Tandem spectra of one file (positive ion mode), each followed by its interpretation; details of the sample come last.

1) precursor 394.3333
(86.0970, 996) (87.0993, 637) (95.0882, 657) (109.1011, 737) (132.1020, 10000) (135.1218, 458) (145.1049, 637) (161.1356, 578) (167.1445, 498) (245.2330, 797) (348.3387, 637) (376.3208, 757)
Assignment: C24H43NO3, [M+H]+: FA 18:2 amide of leucine or an isomer (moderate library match). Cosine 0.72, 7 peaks. It comes off at 7.2 min.
Peak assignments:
- 132.1020: C6H14NO2+
- 109.1011: C8H13+
- 86.0970: C5H12N+

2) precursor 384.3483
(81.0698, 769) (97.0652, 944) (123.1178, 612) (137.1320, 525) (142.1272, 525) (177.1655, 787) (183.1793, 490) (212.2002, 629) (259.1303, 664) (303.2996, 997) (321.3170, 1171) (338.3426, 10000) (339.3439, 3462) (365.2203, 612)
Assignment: Ion formula C23H46NO3+; adduct and structure open. Estimated probability 0.96. It comes off at 7.7 min.
Peak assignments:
- 338.3426: C22H44NO+
- 212.2002: C13H26NO+
- 137.1320: C10H17+
- 97.0652: C6H9O+
- 81.0698: C6H9+

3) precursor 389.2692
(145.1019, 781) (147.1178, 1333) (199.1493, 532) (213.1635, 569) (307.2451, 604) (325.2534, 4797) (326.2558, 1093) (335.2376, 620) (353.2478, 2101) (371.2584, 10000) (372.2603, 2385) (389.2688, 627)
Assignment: Ion formula C24H37O4+; adduct and structure open. Estimated probability 1.00. It comes off at 5.1 min.
Peak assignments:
- 389.2688: C24H37O4+ precursor
- 371.2584: C24H35O3+
- 353.2478: C24H33O2+
- 335.2376: C24H31O+
- 325.2534: C23H33O+
- 213.1635: C16H21+
- 145.1019: C11H13+

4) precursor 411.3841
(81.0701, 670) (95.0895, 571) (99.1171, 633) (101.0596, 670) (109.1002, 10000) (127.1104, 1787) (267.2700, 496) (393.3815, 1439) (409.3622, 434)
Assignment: Ion formula C26H51O3+; adduct and structure open. Likely class: Fatty Acyls. Estimated probability 1.00. It comes off at 8.3 min.
Peak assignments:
- 127.1104: C8H15O+
- 109.1002: C8H13+
- 101.0596: C5H9O2+
- 99.1171: C7H15+
- 81.0701: C6H9+

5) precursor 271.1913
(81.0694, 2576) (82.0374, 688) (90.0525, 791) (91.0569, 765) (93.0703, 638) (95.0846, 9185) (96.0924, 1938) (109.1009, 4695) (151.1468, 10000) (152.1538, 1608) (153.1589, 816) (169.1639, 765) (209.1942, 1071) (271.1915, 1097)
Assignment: Likely formula C15H26O4 ([M+H]+, ion C15H27O4+). Estimated probability 0.91. It comes off at 5.7 min.
Peak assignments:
- 271.1915: C15H27O4+ precursor
- 151.1468: C11H19+
- 109.1009: C8H13+
- 95.0846: C7H11+
- 93.0703: C7H9+
- 81.0694: C6H9+
Ranked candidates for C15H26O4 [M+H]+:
- [(Z)-2-acetyloxyundec-5-enyl] acetate, CCCCCC=CCCC(COC(C)=O)OC(C)=O: 0.08
- CC(=O)OCCC1C(C)(C)CCCC1(C)OC(C)=O: 0.04
- CCCCCC=CCC(CCOC(C)=O)OC(C)=O (in silico): 0.03
- other: 0.85

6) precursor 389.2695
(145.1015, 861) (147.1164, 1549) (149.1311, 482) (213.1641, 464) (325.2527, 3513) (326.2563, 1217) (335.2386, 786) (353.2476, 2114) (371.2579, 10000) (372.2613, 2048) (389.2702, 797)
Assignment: Ion formula C24H37O4+; adduct and structure open. Estimated probability 1.00. It comes off at 5.1 min.
Peak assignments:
- 389.2702: C24H37O4+ precursor
- 371.2579: C24H35O3+
- 353.2476: C24H33O2+
- 325.2527: C23H33O+
- 213.1641: C16H21+
- 149.1311: C11H17+
- 147.1164: C11H15+
- 145.1015: C11H13+

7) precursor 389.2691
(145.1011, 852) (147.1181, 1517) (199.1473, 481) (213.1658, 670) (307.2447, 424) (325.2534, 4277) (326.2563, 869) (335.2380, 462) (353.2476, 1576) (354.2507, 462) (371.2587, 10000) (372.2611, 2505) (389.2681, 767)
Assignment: Ion formula C24H37O4+; adduct and structure open. Estimated probability 1.00. It comes off at 5.1 min.
Peak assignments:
- 389.2681: C24H37O4+ precursor
- 371.2587: C24H35O3+
- 353.2476: C24H33O2+
- 335.2380: C24H31O+
- 325.2534: C23H33O+
- 199.1473: C15H19+
- 145.1011: C11H13+

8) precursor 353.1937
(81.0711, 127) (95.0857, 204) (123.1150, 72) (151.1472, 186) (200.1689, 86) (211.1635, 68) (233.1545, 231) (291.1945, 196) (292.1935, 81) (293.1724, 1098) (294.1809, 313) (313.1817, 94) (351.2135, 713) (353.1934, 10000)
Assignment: Likely formula C17H30O6 ([M+Na]+, ion C17H30NaO6+). Estimated probability 0.98. It comes off at 5.5 min.
Peak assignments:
- 353.1934: C17H30NaO6+ precursor
- 293.1724: C15H26NaO4+
- 233.1545: C15H21O2+
- 151.1472: C11H19+
- 95.0857: C7H11+
Ranked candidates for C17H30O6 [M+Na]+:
- (3,7-diacetyloxy-2,8-dimethylnonan-5-yl) acetate, CC(=O)OC(CC(OC(C)=O)C(C)C)CC(OC(C)=O)C(C)C: 0.11
- 2,2-bis(acetyloxymethyl)nonyl acetate, CCCCCCCC(COC(C)=O)(COC(C)=O)COC(C)=O: 0.11
- other: 0.78

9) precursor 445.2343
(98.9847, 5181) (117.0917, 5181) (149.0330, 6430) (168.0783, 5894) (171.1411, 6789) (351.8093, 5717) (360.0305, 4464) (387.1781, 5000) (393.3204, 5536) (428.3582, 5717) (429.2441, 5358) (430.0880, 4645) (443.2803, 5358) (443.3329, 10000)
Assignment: Unassigned. It comes off at 9.2 min.

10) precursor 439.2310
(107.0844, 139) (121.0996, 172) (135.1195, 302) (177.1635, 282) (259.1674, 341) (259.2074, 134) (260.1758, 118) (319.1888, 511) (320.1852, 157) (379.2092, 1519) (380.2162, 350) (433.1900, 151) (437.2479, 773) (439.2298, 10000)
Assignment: Likely formula C21H36O8 ([M+Na]+, ion C21H36NaO8+). Estimated probability 0.96. It comes off at 5.6 min.
Peak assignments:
- 439.2298: C21H36NaO8+ precursor
- 379.2092: C19H32NaO6+
- 259.1674: C15H24NaO2+
- 177.1635: C13H21+
- 107.0844: C8H11+

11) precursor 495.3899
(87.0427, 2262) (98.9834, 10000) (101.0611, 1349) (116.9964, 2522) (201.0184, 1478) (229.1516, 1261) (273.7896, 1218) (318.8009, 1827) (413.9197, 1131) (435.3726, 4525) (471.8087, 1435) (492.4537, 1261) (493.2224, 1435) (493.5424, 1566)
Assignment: Unassigned. It comes off at 9.5 min.

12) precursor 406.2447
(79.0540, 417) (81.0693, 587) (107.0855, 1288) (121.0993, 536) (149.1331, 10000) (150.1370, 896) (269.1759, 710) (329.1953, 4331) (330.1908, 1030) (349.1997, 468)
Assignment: Likely formula C19H32O8 ([M+NH4]+, ion C19H36NO8+). Estimated probability 0.96. It comes off at 5.2 min.
Peak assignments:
- 330.1908: C16H28NO6+
- 329.1953: C17H29O6+
- 269.1759: C15H25O4+
- 149.1331: C11H17+
- 107.0855: C8H11+
- 81.0693: C6H9+
- 79.0540: C6H7+

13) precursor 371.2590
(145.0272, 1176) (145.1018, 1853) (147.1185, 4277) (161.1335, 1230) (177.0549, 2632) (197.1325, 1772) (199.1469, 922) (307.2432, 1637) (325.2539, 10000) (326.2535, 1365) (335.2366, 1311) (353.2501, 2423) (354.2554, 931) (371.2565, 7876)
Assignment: Ion formula C24H35O3+; adduct and structure open. Likely class: Steroids and steroid derivatives. Estimated probability 1.00. It comes off at 5.1 min.
Peak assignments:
- 371.2565: C24H35O3+ precursor
- 335.2366: C24H31O+
- 325.2539: C23H33O+
- 307.2432: C23H31+
- 199.1469: C15H19+
- 197.1325: C15H17+
- 177.0549: C10H9O3+
- 145.1018: C11H13+
- 145.0272: C9H5O2+
Ranked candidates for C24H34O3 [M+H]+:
- CC(CCC(=O)O)C1CCC2C3C=CC4C=CCCC4(C)C3CC(=O)C12C (in silico): 0.10
- 3-Oxo-5beta-chola-8(14),11-dien-24-oic Acid, CC(CCC(=O)O)C1CCC2=C3CCC4CC(=O)CCC4(C)C3C=CC21C: 0.04
- other: 0.86

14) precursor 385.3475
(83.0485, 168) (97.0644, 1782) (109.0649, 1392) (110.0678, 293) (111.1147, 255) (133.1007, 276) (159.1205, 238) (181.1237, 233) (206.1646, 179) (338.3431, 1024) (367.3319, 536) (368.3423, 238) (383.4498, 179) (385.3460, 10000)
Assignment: Ion formula C27H45O+; adduct and structure open. Likely class: Steroids and steroid derivatives. Estimated probability 0.99. It comes off at 9.4 min.
Peak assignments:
- 385.3460: C27H45O+ precursor
- 368.3423: C27H44+•
- 109.0649: C7H9O+
- 97.0644: C6H9O+
- 83.0485: C5H7O+

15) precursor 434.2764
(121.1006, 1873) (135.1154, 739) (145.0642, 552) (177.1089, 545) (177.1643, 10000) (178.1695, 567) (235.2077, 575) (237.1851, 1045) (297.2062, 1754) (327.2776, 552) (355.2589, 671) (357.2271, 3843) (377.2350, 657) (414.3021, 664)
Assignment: Likely formula C21H36O8 ([M+NH4]+, ion C21H40NO8+). Estimated probability 0.94. It comes off at 5.8 min.
Peak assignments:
- 357.2271: C19H33O6+
- 297.2062: C17H29O4+
- 237.1851: C15H25O2+
- 177.1643: C13H21+
- 145.0642: C10H9O+
- 121.1006: C9H13+
Ranked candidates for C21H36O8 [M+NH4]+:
- [7-acetyloxy-4,4-bis(3-acetyloxypropyl)heptyl] acetate, CC(=O)OCCCC(CCCOC(C)=O)(CCCOC(C)=O)CCCOC(C)=O: 0.15
- [(2S,3S,4R)-2,3,4-triacetyloxytridecyl] acetate, CCCCCCCCCC(OC(C)=O)C(OC(C)=O)C(COC(C)=O)OC(C)=O: 0.11
- other: 0.74

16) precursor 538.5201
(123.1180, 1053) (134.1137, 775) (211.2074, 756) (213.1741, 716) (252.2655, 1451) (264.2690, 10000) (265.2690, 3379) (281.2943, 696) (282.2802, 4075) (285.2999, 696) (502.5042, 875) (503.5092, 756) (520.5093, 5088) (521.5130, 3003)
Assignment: ceramide; Cer 18:1;O2/16:0; C34H67NO3; [M+H]+. It comes off at 9.8 min.
Peak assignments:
- 520.5093: C34H66NO2+
- 282.2802: C18H36NO+
- 264.2690: C18H34N+

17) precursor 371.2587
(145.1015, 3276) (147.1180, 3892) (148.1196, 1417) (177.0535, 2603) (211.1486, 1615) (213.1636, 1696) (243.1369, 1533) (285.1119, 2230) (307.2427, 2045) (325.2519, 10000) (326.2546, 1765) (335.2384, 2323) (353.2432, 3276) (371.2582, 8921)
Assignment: Ion formula C24H35O3+; adduct and structure open. Likely class: Steroids and steroid derivatives. Estimated probability 1.00. It comes off at 5.1 min.
Peak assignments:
- 371.2582: C24H35O3+ precursor
- 335.2384: C24H31O+
- 325.2519: C23H33O+
- 307.2427: C23H31+
- 243.1369: C16H19O2+
- 213.1636: C16H21+
- 211.1486: C16H19+
- 177.0535: C10H9O3+
- 145.1015: C11H13+
Ranked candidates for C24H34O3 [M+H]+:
- CC(CCC(=O)O)C1CCC2C3C=CC4C=CCCC4(C)C3CC(=O)C12C (in silico): 0.10
- 3-Oxo-5beta-chola-8(14),11-dien-24-oic Acid, CC(CCC(=O)O)C1CCC2=C3CCC4CC(=O)CCC4(C)C3C=CC21C: 0.04
- other: 0.86

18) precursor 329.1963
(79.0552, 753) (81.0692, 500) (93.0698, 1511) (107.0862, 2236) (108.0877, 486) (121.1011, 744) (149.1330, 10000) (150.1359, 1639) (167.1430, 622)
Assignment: Likely formula C17H28O6 ([M+H]+, ion C17H29O6+). Estimated probability 0.90. It comes off at 5.2 min.
Peak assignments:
- 167.1430: C11H19O+
- 149.1330: C11H17+
- 121.1011: C9H13+
- 107.0862: C8H11+
- 93.0698: C7H9+
- 81.0692: C6H9+

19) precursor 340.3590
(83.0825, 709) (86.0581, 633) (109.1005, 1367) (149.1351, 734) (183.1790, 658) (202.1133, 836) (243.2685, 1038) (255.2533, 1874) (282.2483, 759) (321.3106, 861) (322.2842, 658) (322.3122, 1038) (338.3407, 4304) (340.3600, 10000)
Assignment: No annotation. It comes off at 8.9 min.

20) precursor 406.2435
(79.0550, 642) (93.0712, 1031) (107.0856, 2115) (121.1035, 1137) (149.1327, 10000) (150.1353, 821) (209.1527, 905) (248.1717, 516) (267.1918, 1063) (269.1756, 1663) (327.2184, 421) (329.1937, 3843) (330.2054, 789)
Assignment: Likely formula C19H32O8 ([M+NH4]+, ion C19H36NO8+). Estimated probability 0.95. It comes off at 5.2 min.
Peak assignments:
- 329.1937: C17H29O6+
- 269.1756: C15H25O4+
- 209.1527: C13H21O2+
- 149.1327: C11H17+
- 107.0856: C8H11+
- 79.0550: C6H7+

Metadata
Source: Homo sapiens
Mass spectrometer: maXis
Study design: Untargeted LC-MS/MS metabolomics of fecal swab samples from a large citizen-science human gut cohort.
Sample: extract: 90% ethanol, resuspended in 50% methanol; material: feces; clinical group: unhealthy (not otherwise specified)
Title: AmericanGut3K dataset
